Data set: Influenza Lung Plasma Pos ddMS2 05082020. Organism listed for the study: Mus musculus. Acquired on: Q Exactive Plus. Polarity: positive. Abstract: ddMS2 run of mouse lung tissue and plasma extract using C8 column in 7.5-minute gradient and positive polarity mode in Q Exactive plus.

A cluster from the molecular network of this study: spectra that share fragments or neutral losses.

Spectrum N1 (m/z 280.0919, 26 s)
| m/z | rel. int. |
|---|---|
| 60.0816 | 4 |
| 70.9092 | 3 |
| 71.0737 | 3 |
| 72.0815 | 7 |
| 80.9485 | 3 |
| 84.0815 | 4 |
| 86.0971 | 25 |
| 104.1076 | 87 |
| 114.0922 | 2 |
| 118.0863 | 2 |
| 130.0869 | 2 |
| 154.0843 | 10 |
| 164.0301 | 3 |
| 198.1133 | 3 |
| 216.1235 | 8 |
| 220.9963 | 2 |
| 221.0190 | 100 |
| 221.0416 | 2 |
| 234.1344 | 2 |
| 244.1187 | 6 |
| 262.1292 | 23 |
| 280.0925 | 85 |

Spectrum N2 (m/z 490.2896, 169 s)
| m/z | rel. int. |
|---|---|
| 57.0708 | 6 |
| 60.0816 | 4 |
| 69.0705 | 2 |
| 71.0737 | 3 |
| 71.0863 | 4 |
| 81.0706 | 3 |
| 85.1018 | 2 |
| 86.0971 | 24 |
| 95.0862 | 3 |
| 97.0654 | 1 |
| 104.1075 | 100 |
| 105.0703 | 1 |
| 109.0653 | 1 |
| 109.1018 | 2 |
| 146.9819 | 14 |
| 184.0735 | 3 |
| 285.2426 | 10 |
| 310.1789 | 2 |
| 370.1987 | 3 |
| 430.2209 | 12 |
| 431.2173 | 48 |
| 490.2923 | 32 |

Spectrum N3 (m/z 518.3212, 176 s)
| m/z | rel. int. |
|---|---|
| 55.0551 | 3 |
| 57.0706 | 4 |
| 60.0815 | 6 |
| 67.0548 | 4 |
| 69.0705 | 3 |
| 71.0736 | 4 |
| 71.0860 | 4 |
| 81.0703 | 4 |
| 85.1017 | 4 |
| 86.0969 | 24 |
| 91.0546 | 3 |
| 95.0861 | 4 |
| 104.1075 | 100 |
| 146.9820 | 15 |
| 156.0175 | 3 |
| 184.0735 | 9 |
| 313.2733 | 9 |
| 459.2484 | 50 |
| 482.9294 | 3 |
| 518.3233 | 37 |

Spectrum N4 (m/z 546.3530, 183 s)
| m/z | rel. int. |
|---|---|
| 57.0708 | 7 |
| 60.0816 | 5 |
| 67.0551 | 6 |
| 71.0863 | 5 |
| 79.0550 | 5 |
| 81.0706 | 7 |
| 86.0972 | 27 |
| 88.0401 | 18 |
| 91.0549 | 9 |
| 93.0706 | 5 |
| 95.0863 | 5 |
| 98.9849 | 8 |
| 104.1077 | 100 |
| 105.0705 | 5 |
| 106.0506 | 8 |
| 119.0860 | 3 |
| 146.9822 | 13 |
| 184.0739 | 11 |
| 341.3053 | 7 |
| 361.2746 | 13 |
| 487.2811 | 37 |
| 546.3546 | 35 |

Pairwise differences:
N2 to N3: +28.0316, +C2H4
N3 to N4: +28.0319, +C2H4
N1 to N3: +238.2293, +C16H30O

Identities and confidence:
N3: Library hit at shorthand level: LPC 16:0 | C24H50NO7P | [M+Na]+.
N2: [M+Na]+ of LPC 14:0, C22H46NO7P; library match, given at the level the spectrum supports.
N4: [M+Na]+ of C26H54NO7P. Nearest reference: LPC 18:0; the fit is partial. Branching and the place of the chain on the backbone are not determined.
N1: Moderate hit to Glycero-3-phosphocholine, C[N+](C)(C)CCOP(=O)([O-])OCC(O)CO; C8H20NO6P as [M+Na]+. The formula is firmer than the structure.
